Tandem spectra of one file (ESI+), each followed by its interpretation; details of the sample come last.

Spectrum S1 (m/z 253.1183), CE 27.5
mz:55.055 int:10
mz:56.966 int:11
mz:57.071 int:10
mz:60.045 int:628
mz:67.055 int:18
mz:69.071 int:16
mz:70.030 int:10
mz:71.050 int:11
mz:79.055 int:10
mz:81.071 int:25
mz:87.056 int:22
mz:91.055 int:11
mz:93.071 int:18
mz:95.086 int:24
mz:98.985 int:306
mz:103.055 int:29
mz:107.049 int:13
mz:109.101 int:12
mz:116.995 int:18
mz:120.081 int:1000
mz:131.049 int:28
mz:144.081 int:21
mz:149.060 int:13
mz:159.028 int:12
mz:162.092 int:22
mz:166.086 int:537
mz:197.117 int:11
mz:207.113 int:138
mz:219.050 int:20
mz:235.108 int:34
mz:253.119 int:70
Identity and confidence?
Ser-phe, NC(CO)C(=O)NC(Cc1ccccc1)C(=O)O or a close isomer (C12H16N2O4, [M+H]+). Class: Carboxylic acids and derivatives. Estimated probability 0.91.
Possible structures for C12H16N2O4 [M+H]+ (probability): Ser-phe, NC(CO)C(=O)NC(Cc1ccccc1)C(=O)O 0.91; something else 0.09
Peak formulas, by exact mass: 253.119 C12H17N2O4+ precursor; 207.113 C11H15N2O2+ (CH2O2 lost); 166.086 C9H12NO2+ (C3H5NO2 lost); 120.081 C8H10N+ (C4H7NO4 lost); 60.045 C2H6NO+ (C10H11NO3 lost)

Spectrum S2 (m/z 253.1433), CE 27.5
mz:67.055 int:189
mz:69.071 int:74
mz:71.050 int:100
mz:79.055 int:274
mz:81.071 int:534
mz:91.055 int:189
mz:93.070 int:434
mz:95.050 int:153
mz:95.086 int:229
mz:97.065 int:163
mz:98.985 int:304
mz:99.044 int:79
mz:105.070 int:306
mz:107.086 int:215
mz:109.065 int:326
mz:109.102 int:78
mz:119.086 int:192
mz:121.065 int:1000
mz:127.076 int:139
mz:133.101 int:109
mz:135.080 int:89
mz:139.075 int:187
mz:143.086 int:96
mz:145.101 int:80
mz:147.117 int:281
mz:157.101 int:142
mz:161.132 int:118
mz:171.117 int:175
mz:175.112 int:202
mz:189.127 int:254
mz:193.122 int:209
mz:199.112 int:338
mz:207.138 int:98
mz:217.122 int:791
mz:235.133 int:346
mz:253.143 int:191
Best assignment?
The ion is C14H21O4+. Estimated probability 1.00.
Peak formulas, by exact mass: 253.143 C14H21O4+ precursor; 235.133 C14H19O3+ (H2O lost); 217.122 C14H17O2+ (2 H2O lost); 207.138 C13H19O2+ (CH2O2 lost); 199.112 C14H15O+ (3 H2O lost); 193.122 C12H17O2+ (C2H4O2 lost); 189.127 C13H17O+ (CH2O2 + H2O lost); 175.112 C12H15O+ (C2H6O3 lost); 171.117 C13H15+ (CH6O4 lost); 161.132 C12H17+ (C2H4O4 lost); 157.101 C12H13+ (C2H8O4 lost); 147.117 C11H15+ (C3H6O4 lost); 145.101 C11H13+ (C3H8O4 lost); 143.086 C11H11+ (C3H10O4 lost); 139.075 C8H11O2+ (C6H10O2 lost); 135.080 C9H11O+ (C5H10O3 lost); 133.101 C10H13+ (C4H8O4 lost); 127.076 C7H11O2+ (C7H10O2 lost); 121.065 C8H9O+ (C6H12O3 lost); 119.086 C9H11+ (C5H10O4 lost); 109.102 C8H13+ (C6H8O4 lost); 109.065 C7H9O+ (C7H12O3 lost); 107.086 C8H11+ (C6H10O4 lost); 105.070 C8H9+ (C6H12O4 lost); 99.044 C5H7O2+ (C9H14O2 lost); 97.065 C6H9O+ (C8H12O3 lost); 95.086 C7H11+ (C7H10O4 lost); 95.050 C6H7O+ (C8H14O3 lost); 93.070 C7H9+ (C7H12O4 lost); 91.055 C7H7+ (C7H14O4 lost); 81.071 C6H9+ (C8H12O4 lost); 79.055 C6H7+ (C8H14O4 lost); 71.050 C4H7O+ (C10H14O3 lost); 69.071 C5H9+ (C9H12O4 lost); 67.055 C5H7+ (C9H14O4 lost)

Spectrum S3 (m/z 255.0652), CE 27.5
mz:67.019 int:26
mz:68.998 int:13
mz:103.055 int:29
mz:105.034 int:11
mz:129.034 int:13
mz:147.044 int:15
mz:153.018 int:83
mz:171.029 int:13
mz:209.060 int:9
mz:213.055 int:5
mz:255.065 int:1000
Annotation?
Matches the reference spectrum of Chrysin. Formula C15H10O4, ion [M+H]+, structure c1(O)cc(O)cc2oc(-c3ccccc3)cc(=O)c12. Class: Flavonoids. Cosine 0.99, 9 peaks.
Peak formulas, by exact mass: 255.065 C15H11O4+ precursor; 209.060 C14H9O2+ (CH2O2 lost); 153.018 C7H5O4+ (C8H6 lost); 147.044 C9H7O2+ (C6H4O2 lost); 129.034 C9H5O+ (C6H6O3 lost); 105.034 C7H5O+ (C8H6O3 lost); 103.055 C8H7+ (C7H4O4 lost); 68.998 C3HO2+ (C12H10O2 lost); 67.019 C4H3O+ (C11H8O3 lost)

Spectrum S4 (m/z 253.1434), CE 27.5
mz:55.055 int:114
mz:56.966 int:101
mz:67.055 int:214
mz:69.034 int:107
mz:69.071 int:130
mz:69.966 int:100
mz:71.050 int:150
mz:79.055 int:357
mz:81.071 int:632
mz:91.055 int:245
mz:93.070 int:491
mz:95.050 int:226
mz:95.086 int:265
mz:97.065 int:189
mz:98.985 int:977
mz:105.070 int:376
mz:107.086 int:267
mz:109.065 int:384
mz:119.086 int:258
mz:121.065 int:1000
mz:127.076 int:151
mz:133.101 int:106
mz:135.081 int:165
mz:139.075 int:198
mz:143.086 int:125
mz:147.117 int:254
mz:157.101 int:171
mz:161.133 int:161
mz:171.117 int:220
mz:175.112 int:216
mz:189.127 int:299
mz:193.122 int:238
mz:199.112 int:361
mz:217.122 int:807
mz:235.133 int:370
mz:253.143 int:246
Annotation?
The ion is C14H21O4+. Estimated probability 1.00.
Peak formulas, by exact mass: 253.143 C14H21O4+ precursor; 235.133 C14H19O3+ (H2O lost); 217.122 C14H17O2+ (2 H2O lost); 199.112 C14H15O+ (3 H2O lost); 193.122 C12H17O2+ (C2H4O2 lost); 189.127 C13H17O+ (CH2O2 + H2O lost); 175.112 C12H15O+ (C2H6O3 lost); 171.117 C13H15+ (CH6O4 lost); 161.133 C12H17+ (C2H4O4 lost); 157.101 C12H13+ (C2H8O4 lost); 147.117 C11H15+ (C3H6O4 lost); 143.086 C11H11+ (C3H10O4 lost); 139.075 C8H11O2+ (C6H10O2 lost); 135.081 C9H11O+ (C5H10O3 lost); 133.101 C10H13+ (C4H8O4 lost); 127.076 C7H11O2+ (C7H10O2 lost); 121.065 C8H9O+ (C6H12O3 lost); 119.086 C9H11+ (C5H10O4 lost); 109.065 C7H9O+ (C7H12O3 lost); 107.086 C8H11+ (C6H10O4 lost); 105.070 C8H9+ (C6H12O4 lost); 97.065 C6H9O+ (C8H12O3 lost); 95.086 C7H11+ (C7H10O4 lost); 95.050 C6H7O+ (C8H14O3 lost); 93.070 C7H9+ (C7H12O4 lost); 91.055 C7H7+ (C7H14O4 lost); 81.071 C6H9+ (C8H12O4 lost); 79.055 C6H7+ (C8H14O4 lost); 71.050 C4H7O+ (C10H14O3 lost); 69.071 C5H9+ (C9H12O4 lost); 69.034 C4H5O+ (C10H16O3 lost); 67.055 C5H7+ (C9H14O4 lost); 55.055 C4H7+ (C10H14O4 lost)

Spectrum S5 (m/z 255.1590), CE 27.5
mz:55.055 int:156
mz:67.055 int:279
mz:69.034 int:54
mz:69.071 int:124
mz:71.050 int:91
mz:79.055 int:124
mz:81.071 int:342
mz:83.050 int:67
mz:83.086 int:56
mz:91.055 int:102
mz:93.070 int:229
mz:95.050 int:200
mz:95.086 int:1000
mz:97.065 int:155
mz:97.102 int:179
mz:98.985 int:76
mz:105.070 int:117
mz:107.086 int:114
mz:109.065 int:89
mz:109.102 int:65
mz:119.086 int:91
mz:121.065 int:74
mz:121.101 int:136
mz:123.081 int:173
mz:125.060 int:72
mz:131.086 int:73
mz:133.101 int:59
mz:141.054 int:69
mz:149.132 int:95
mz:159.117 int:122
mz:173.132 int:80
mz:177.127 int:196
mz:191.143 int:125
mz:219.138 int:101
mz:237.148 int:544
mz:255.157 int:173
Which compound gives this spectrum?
The ion is C14H23O4+. Estimated probability 1.00.
Peak formulas, by exact mass: 255.157 C14H23O4+ precursor; 237.148 C14H21O3+ (H2O lost); 219.138 C14H19O2+ (2 H2O lost); 191.143 C13H19O+ (CH2O2 + H2O lost); 177.127 C12H17O+ (C2H6O3 lost); 173.132 C13H17+ (CH6O4 lost); 159.117 C12H15+ (C2H8O4 lost); 149.132 C11H17+ (C3H6O4 lost); 141.054 C7H9O3+ (C7H14O lost); 133.101 C10H13+ (C4H10O4 lost); 131.086 C10H11+ (C4H12O4 lost); 125.060 C7H9O2+ (C7H14O2 lost); 123.081 C8H11O+ (C6H12O3 lost); 121.101 C9H13+ (C5H10O4 lost); 121.065 C8H9O+ (C6H14O3 lost); 119.086 C9H11+ (C5H12O4 lost); 109.102 C8H13+ (C6H10O4 lost); 109.065 C7H9O+ (C7H14O3 lost); 107.086 C8H11+ (C6H12O4 lost); 105.070 C8H9+ (C6H14O4 lost); 97.102 C7H13+ (C7H10O4 lost); 97.065 C6H9O+ (C8H14O3 lost); 95.086 C7H11+ (C7H12O4 lost); 95.050 C6H7O+ (C8H16O3 lost); 93.070 C7H9+ (C7H14O4 lost); 91.055 C7H7+ (C7H16O4 lost); 83.086 C6H11+ (C8H12O4 lost); 83.050 C5H7O+ (C9H16O3 lost); 81.071 C6H9+ (C8H14O4 lost); 79.055 C6H7+ (C8H16O4 lost); 71.050 C4H7O+ (C10H16O3 lost); 69.071 C5H9+ (C9H14O4 lost); 69.034 C4H5O+ (C10H18O3 lost); 67.055 C5H7+ (C9H16O4 lost); 55.055 C4H7+

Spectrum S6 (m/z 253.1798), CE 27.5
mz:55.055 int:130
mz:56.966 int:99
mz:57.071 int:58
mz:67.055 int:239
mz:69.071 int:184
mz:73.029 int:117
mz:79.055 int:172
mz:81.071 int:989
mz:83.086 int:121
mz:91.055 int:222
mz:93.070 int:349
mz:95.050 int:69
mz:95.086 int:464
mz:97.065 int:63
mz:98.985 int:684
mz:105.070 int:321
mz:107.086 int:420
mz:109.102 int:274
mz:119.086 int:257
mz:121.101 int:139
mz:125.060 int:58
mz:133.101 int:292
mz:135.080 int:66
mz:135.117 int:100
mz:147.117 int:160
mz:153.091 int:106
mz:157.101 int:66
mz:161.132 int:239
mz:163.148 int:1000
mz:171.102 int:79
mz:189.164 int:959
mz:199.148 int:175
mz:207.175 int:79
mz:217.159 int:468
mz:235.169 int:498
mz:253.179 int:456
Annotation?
The ion is C15H25O3+. Estimated probability 1.00.
Peak formulas, by exact mass: 253.179 C15H25O3+ precursor; 235.169 C15H23O2+ (H2O lost); 217.159 C15H21O+ (2 H2O lost); 207.175 C14H23O+ (CH2O2 lost); 199.148 C15H19+ (3 H2O lost); 189.164 C14H21+ (CH2O2 + H2O lost); 171.102 C9H15O3+ (C6H10 lost); 163.148 C12H19+ (C3H6O3 lost); 161.132 C12H17+ (C3H8O3 lost); 157.101 C12H13+ (C3H12O3 lost); 153.091 C9H13O2+ (C6H12O lost); 147.117 C11H15+ (C4H10O3 lost); 135.117 C10H15+ (C5H10O3 lost); 135.080 C9H11O+ (C6H14O2 lost); 133.101 C10H13+ (C5H12O3 lost); 125.060 C7H9O2+ (C8H16O lost); 121.101 C9H13+ (C6H12O3 lost); 119.086 C9H11+ (C6H14O3 lost); 109.102 C8H13+ (C7H12O3 lost); 107.086 C8H11+ (C7H14O3 lost); 105.070 C8H9+ (C7H16O3 lost); 97.065 C6H9O+ (C9H16O2 lost); 95.086 C7H11+ (C8H14O3 lost); 95.050 C6H7O+ (C9H18O2 lost); 93.070 C7H9+ (C8H16O3 lost); 91.055 C7H7+ (C8H18O3 lost); 83.086 C6H11+ (C9H14O3 lost); 81.071 C6H9+ (C9H16O3 lost); 79.055 C6H7+ (C9H18O3 lost); 73.029 C3H5O2+ (C12H20O lost); 69.071 C5H9+ (C10H16O3 lost); 67.055 C5H7+ (C10H18O3 lost); 57.071 C4H9+ (C11H16O3 lost); 55.055 C4H7+ (C11H18O3 lost)

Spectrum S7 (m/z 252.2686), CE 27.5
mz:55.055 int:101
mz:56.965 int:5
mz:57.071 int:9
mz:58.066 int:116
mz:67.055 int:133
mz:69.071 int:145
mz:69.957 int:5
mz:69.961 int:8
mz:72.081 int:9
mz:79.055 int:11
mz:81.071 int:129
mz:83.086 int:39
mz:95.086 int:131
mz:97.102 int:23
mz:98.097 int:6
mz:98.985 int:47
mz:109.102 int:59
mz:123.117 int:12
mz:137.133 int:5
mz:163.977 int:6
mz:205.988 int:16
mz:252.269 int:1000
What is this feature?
The ion is C17H34N+. Estimated probability 1.00.
Possible structures for C17H33N [M+H]+ (probability): N-ethylpentadeca-4,14-dien-1-amine, C=CCCCCCCCCC=CCCCNCC 0.10; 2-methyl-6-[(E)-undec-2-enyl]piperidine, CCCCCCCCC=CCC1CCCC(C)N1 0.07; C=CCCCCCCCCC=CCCCN(C)C (in silico) 0.03; something else 0.80
Peak formulas, by exact mass: 252.269 C17H34N+ precursor; 123.117 C9H15+ (C8H19N lost); 109.102 C8H13+ (C9H21N lost); 98.097 C6H12N+ (C11H22 lost); 97.102 C7H13+ (C10H21N lost); 95.086 C7H11+ (C10H23N lost); 83.086 C6H11+ (C11H23N lost); 81.071 C6H9+ (C11H25N lost); 79.055 C6H7+ (C11H27N lost); 72.081 C4H10N+ (C13H24 lost); 69.071 C5H9+ (C12H25N lost); 67.055 C5H7+ (C12H27N lost); 58.066 C3H8N+ (C14H26 lost); 57.071 C4H9+ (C13H25N lost); 55.055 C4H7+ (C13H27N lost)

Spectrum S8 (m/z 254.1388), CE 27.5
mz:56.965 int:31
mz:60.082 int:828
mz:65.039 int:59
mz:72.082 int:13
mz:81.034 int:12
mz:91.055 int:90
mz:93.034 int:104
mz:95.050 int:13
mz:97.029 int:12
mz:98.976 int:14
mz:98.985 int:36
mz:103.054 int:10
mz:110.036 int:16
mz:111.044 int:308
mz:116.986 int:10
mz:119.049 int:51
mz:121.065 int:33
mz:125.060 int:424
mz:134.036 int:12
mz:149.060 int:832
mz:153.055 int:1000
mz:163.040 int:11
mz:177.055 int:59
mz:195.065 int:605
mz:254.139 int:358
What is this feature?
The ion is C13H20NO4+. Estimated probability 0.99.
Peak formulas, by exact mass: 254.139 C13H20NO4+ precursor; 195.065 C10H11O4+ (C3H9N lost); 177.055 C10H9O3+ (C3H11NO lost); 153.055 C8H9O3+ (C5H11NO lost); 149.060 C9H9O2+ (C4H11NO2 lost); 125.060 C7H9O2+ (C6H11NO2 lost); 119.049 C8H7O+ (C5H13NO3 lost); 111.044 C6H7O2+ (C7H13NO2 lost); 93.034 C6H5O+ (C7H15NO3 lost); 91.055 C7H7+ (C6H13NO4 lost); 65.039 C5H5+ (C8H15NO4 lost); 60.082 C3H10N+ (C10H10O4 lost)

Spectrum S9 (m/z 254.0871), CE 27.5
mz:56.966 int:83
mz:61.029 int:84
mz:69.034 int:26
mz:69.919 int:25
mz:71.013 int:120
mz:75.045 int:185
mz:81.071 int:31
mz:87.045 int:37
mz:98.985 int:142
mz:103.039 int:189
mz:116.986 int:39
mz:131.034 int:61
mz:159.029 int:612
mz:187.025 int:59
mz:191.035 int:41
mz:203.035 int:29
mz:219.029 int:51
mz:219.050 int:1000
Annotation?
C8H16NO8+; most likely C8H12O8 as [M+NH4]+. No structure assigned. Estimated probability 0.97.
Possible structures for C8H12O8 [M+NH4]+ (probability): COC(=O)C(O)C(O)(C(=O)OC)C(=O)OC (in silico) 0.13; COC(=O)C(O)C(O)(CC(=O)O)C(=O)OC 0.09; something else 0.78
Peak formulas, by exact mass: 219.050 C8H11O7+ (H2O + NH3 lost); 187.025 C7H7O6+ (CH9NO2 lost); 159.029 C6H7O5+ (C2H9NO3 lost); 131.034 C5H7O4+ (C3H9NO4 lost); 103.039 C4H7O3+ (C4H9NO5 lost); 75.045 C3H7O2+ (C5H9NO6 lost); 71.013 C3H3O2+ (C5H13NO6 lost); 61.029 C2H5O2+ (C6H11NO6 lost)

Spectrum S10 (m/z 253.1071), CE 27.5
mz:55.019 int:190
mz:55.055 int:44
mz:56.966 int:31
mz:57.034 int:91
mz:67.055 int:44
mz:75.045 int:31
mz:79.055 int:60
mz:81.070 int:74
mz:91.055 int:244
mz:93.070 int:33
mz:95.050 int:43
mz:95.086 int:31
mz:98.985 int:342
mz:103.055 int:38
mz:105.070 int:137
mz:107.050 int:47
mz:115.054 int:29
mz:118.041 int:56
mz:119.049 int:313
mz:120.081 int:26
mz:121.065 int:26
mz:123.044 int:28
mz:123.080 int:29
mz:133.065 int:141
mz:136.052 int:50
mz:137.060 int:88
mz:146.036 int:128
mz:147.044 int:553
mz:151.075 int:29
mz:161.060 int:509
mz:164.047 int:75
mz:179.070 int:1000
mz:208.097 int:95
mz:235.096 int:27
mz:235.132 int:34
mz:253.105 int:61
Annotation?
The ion is C13H17O5+. Estimated probability 1.00.
Peak formulas, by exact mass: 253.105 C13H17O5+ precursor; 179.070 C10H11O3+ (C3H6O2 lost); 161.060 C10H9O2+ (C3H8O3 lost); 147.044 C9H7O2+ (C4H10O3 lost); 146.036 C9H6O2+•; 137.060 C8H9O2+ (C5H8O3 lost); 133.065 C9H9O+ (C4H8O4 lost); 119.049 C8H7O+ (C5H10O4 lost); 107.050 C7H7O+ (C6H10O4 lost); 105.070 C8H9+ (C5H8O5 lost); 95.050 C6H7O+ (C7H10O4 lost); 91.055 C7H7+ (C6H10O5 lost); 81.070 C6H9+ (C7H8O5 lost); 79.055 C6H7+ (C7H10O5 lost); 67.055 C5H7+ (C8H10O5 lost); 57.034 C3H5O+ (C10H12O4 lost); 55.055 C4H7+ (C9H10O5 lost); 55.019 C3H3O+ (C10H14O4 lost)

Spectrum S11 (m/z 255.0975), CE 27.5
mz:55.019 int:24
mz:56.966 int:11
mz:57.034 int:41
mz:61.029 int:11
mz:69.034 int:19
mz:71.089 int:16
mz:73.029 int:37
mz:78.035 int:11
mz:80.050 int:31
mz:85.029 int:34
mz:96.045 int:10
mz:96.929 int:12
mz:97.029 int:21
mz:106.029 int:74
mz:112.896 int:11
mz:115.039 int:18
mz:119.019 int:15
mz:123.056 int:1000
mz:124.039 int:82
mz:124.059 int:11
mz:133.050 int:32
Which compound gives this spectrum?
Nicotinamide riboside, C11H15N2O5, [M]+, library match (level 2). SMILES NC(=O)c1ccc[n+](C2OC(CO)C(O)C2O)c1. Compound class: Organooxygen compounds. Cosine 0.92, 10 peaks.
Peak formulas, by exact mass: 133.050 C5H9O4+ (*C1OC(CO)C(O)C1O); 123.056 C6H7N2O+ (C5H8O4 lost); 115.039 C5H7O3+ (C6H8N2O2 lost); 106.029 C6H4NO+ (C5H11NO4 lost); 97.029 C5H5O2+ (C6H10N2O3 lost); 85.029 C4H5O2+ (C7H10N2O3 lost); 73.029 C3H5O2+ (C8H10N2O3 lost); 69.034 C4H5O+ (C7H10N2O4 lost); 57.034 C3H5O+ (C8H10N2O4 lost); 55.019 C3H3O+

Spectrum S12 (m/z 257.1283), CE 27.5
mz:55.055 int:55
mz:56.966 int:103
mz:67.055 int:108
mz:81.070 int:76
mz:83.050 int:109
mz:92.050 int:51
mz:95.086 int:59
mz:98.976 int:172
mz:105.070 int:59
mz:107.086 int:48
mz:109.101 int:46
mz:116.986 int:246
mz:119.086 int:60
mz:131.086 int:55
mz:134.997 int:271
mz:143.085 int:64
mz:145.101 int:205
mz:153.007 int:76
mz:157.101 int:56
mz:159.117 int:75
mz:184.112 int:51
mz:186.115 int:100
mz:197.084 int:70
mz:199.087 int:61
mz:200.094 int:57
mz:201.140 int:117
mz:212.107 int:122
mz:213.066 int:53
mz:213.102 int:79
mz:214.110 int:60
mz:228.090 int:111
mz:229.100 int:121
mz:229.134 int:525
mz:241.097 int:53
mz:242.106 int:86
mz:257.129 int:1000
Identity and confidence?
The ion is C15H17N2O2+. Estimated probability 0.92.
Peak formulas, by exact mass: 257.129 C15H17N2O2+ precursor; 242.106 C14H14N2O2+•; 241.097 C14H13N2O2+ (CH4 lost); 229.134 C14H17N2O+ (CO lost); 228.090 C13H12N2O2+•; 214.110 C13H14N2O+•; 213.102 C13H13N2O+ (C2H4O lost); 213.066 C12H9N2O2+ (C3H8 lost); 212.107 C14H14NO+ (CH3NO lost); 201.140 C13H17N2+ (C2O2 lost); 200.094 C12H12N2O+•; 199.087 C12H11N2O+ (C3H6O lost); 197.084 C13H11NO+•; 186.115 C12H14N2+•; 184.112 C13H14N+ (C2H3NO2 lost); 159.117 C12H15+ (C3H2N2O2 lost); 157.101 C12H13+ (C3H4N2O2 lost); 145.101 C11H13+ (C4H4N2O2 lost); 143.085 C11H11+ (C4H6N2O2 lost); 131.086 C10H11+ (C5H6N2O2 lost); 119.086 C9H11+ (C6H6N2O2 lost); 109.101 C8H13+ (C7H4N2O2 lost); 107.086 C8H11+ (C7H6N2O2 lost); 105.070 C8H9+ (C7H8N2O2 lost); 95.086 C7H11+ (C8H6N2O2 lost); 92.050 C6H6N+ (C9H11NO2 lost); 83.050 C5H7O+ (C10H10N2O lost); 81.070 C6H9+ (C9H8N2O2 lost); 67.055 C5H7+ (C10H10N2O2 lost); 55.055 C4H7+

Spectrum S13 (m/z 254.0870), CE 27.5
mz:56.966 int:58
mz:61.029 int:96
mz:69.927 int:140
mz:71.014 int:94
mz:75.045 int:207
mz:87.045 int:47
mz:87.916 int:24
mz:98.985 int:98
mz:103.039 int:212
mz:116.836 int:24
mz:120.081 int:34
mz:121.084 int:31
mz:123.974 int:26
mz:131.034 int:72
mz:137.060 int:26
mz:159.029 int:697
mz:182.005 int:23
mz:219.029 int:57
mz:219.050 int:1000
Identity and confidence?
C8H16NO8+; most likely C8H12O8 as [M+NH4]+. No structure assigned. Estimated probability 0.97.
Possible structures for C8H12O8 [M+NH4]+ (probability): COC(=O)C(O)C(O)(C(=O)OC)C(=O)OC (in silico) 0.13; COC(=O)C(O)C(O)(CC(=O)O)C(=O)OC 0.09; something else 0.78
Peak formulas, by exact mass: 219.050 C8H11O7+ (H2O + NH3 lost); 159.029 C6H7O5+ (C2H9NO3 lost); 131.034 C5H7O4+ (C3H9NO4 lost); 103.039 C4H7O3+ (C4H9NO5 lost); 87.045 C4H7O2+ (C4H9NO6 lost); 75.045 C3H7O2+ (C5H9NO6 lost); 71.014 C3H3O2+ (C5H13NO6 lost); 61.029 C2H5O2+ (C6H11NO6 lost)

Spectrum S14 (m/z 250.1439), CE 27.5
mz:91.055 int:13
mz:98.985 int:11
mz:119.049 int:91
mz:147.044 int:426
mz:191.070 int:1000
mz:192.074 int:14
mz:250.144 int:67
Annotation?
The ion is C14H20NO3+. Class: Cinnamic acids and derivatives. Estimated probability 1.00.
Peak formulas, by exact mass: 250.144 C14H20NO3+ precursor; 191.070 C11H11O3+ (C3H9N lost); 147.044 C9H7O2+ (C5H13NO lost); 119.049 C8H7O+ (C6H13NO2 lost)

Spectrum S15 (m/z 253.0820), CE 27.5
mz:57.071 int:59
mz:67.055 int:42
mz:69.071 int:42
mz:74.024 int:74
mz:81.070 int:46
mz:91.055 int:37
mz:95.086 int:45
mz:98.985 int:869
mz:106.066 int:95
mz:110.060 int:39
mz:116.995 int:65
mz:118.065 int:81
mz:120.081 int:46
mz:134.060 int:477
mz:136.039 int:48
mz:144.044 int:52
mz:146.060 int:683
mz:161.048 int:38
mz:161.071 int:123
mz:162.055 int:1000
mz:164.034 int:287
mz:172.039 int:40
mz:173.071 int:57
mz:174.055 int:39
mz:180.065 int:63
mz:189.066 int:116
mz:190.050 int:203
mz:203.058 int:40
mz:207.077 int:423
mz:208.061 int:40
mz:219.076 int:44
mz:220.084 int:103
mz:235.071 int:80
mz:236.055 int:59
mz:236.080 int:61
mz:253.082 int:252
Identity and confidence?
C11H13N2O5+; most likely C11H12N2O5 as [M+H]+. No structure assigned. Estimated probability 0.96.
Peak formulas, by exact mass: 253.082 C11H13N2O5+ precursor; 236.055 C11H10NO5+ (NH3 lost); 208.061 C10H10NO4+ (CH3NO lost); 207.077 C10H11N2O3+ (CH2O2 lost); 190.050 C10H8NO3+ (CH5NO2 lost); 189.066 C10H9N2O2+ (CH2O2 + H2O lost); 180.065 C9H10NO3+ (C2H3NO2 lost); 173.071 C10H9N2O+ (CH4O4 lost); 172.039 C10H6NO2+ (CH7NO3 lost); 164.034 C8H6NO3+ (C3H7NO2 lost); 162.055 C9H8NO2+ (C2H5NO3 lost); 161.071 C9H9N2O+ (C2H4O4 lost); 146.060 C9H8NO+ (C2H5NO4 lost); 144.044 C9H6NO+ (C2H7NO4 lost); 136.039 C7H6NO2+ (C4H7NO3 lost); 134.060 C8H8NO+ (C3H5NO4 lost); 120.081 C8H10N+ (C3H3NO5 lost); 118.065 C8H8N+ (C3H5NO5 lost); 106.066 C7H8N+ (C4H5NO5 lost); 95.086 C7H11+ (C4H2N2O5 lost); 81.070 C6H9+ (C5H4N2O5 lost); 74.024 C2H4NO2+ (C9H9NO3 lost); 69.071 C5H9+ (C6H4N2O5 lost); 67.055 C5H7+ (C6H6N2O5 lost); 57.071 C4H9+ (C7H4N2O5 lost)

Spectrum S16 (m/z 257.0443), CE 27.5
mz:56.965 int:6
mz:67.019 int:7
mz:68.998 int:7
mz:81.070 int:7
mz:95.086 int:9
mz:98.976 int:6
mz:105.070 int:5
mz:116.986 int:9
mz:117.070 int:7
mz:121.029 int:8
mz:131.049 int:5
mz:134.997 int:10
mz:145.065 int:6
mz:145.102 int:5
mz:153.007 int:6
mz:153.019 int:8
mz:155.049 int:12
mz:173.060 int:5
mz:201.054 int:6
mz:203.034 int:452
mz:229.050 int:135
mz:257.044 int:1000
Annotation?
C14H9O5+; most likely C14H8O5 as [M+H]+. No structure assigned. Estimated probability 0.89.
Possible structures for C14H8O5 [M+H]+ (probability): Cc1cc(=O)c2c(O)c3c(cc2o1)C(=O)C=CC3=O (in silico) 0.05; 1,3,8-Trihydroxyanthraquinone, O=C1c2cccc(O)c2C(=O)c2c(O)cc(O)cc21 0.04; O=C1C=CC(=O)c2c1c(O)c1cccc(O)c1c2O (in silico) 0.03; something else 0.88
Peak formulas, by exact mass: 257.044 C14H9O5+ precursor; 229.050 C13H9O4+ (CO lost); 203.034 C11H7O4+ (C3H2O lost)

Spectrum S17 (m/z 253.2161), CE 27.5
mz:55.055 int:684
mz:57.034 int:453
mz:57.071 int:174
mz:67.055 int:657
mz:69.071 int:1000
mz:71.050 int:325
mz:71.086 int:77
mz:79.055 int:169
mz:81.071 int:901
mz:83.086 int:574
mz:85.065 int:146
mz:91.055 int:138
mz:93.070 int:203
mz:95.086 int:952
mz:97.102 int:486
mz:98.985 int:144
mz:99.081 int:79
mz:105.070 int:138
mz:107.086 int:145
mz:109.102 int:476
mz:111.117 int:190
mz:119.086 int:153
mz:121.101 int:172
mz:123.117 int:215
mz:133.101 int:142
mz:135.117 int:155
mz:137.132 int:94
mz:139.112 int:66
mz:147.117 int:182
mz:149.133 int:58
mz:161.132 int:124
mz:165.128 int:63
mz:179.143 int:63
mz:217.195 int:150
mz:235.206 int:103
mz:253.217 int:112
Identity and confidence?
The ion is C16H29O2+. Class: Fatty Acyls. Estimated probability 1.00.
Peak formulas, by exact mass: 253.217 C16H29O2+ precursor; 235.206 C16H27O+ (H2O lost); 217.195 C16H25+ (2 H2O lost); 179.143 C12H19O+ (C4H10O lost); 165.128 C11H17O+ (C5H12O lost); 149.133 C11H17+ (C5H12O2 lost); 139.112 C9H15O+ (C7H14O lost); 137.132 C10H17+ (C6H12O2 lost); 135.117 C10H15+ (C6H14O2 lost); 133.101 C10H13+ (C6H16O2 lost); 123.117 C9H15+ (C7H14O2 lost); 121.101 C9H13+ (C7H16O2 lost); 119.086 C9H11+ (C7H18O2 lost); 111.117 C8H15+ (C8H14O2 lost); 109.102 C8H13+ (C8H16O2 lost); 107.086 C8H11+ (C8H18O2 lost); 105.070 C8H9+ (C8H20O2 lost); 99.081 C6H11O+ (C10H18O lost); 97.102 C7H13+ (C9H16O2 lost); 95.086 C7H11+ (C9H18O2 lost); 93.070 C7H9+ (C9H20O2 lost); 91.055 C7H7+ (C9H22O2 lost); 85.065 C5H9O+ (C11H20O lost); 83.086 C6H11+ (C10H18O2 lost); 81.071 C6H9+ (C10H20O2 lost); 79.055 C6H7+ (C10H22O2 lost); 71.086 C5H11+ (C11H18O2 lost); 71.050 C4H7O+ (C12H22O lost); 69.071 C5H9+ (C11H20O2 lost); 67.055 C5H7+ (C11H22O2 lost); 57.071 C4H9+ (C12H20O2 lost); 57.034 C3H5O+ (C13H24O lost); 55.055 C4H7+ (C12H22O2 lost)

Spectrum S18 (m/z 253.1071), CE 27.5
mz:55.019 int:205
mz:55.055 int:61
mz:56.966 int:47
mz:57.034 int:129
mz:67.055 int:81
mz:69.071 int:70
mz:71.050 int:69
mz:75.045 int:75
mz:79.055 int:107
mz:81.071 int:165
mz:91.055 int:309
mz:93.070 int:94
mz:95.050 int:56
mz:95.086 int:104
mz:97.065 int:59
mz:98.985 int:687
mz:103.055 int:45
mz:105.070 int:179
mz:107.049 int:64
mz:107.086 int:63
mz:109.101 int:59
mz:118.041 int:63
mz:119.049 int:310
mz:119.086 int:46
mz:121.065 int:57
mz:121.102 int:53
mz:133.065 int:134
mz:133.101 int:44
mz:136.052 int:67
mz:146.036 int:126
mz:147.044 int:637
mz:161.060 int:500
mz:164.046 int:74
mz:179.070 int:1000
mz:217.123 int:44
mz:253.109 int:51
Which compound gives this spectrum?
The ion is C13H17O5+. Estimated probability 1.00.
Peak formulas, by exact mass: 253.109 C13H17O5+ precursor; 179.070 C10H11O3+ (C3H6O2 lost); 161.060 C10H9O2+ (C3H8O3 lost); 147.044 C9H7O2+ (C4H10O3 lost); 146.036 C9H6O2+•; 133.101 C10H13+ (C3H4O5 lost); 133.065 C9H9O+ (C4H8O4 lost); 121.102 C9H13+ (C4H4O5 lost); 121.065 C8H9O+ (C5H8O4 lost); 119.086 C9H11+ (C4H6O5 lost); 119.049 C8H7O+ (C5H10O4 lost); 109.101 C8H13+ (C5H4O5 lost); 107.086 C8H11+ (C5H6O5 lost); 107.049 C7H7O+ (C6H10O4 lost); 105.070 C8H9+ (C5H8O5 lost); 103.055 C8H7+ (C5H10O5 lost); 97.065 C6H9O+ (C7H8O4 lost); 95.086 C7H11+ (C6H6O5 lost); 95.050 C6H7O+ (C7H10O4 lost); 93.070 C7H9+ (C6H8O5 lost); 91.055 C7H7+ (C6H10O5 lost); 81.071 C6H9+ (C7H8O5 lost); 79.055 C6H7+ (C7H10O5 lost); 75.045 C3H7O2+ (C10H10O3 lost); 71.050 C4H7O+ (C9H10O4 lost); 69.071 C5H9+ (C8H8O5 lost); 67.055 C5H7+ (C8H10O5 lost); 57.034 C3H5O+ (C10H12O4 lost); 55.055 C4H7+ (C9H10O5 lost); 55.019 C3H3O+ (C10H14O4 lost)

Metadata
Study organism: Taraxacum mongolicum
Acquired on: Q Exactive
Title: Reference metabolome of Taraxacum mongolicum, several tissues, redundant spectra removed
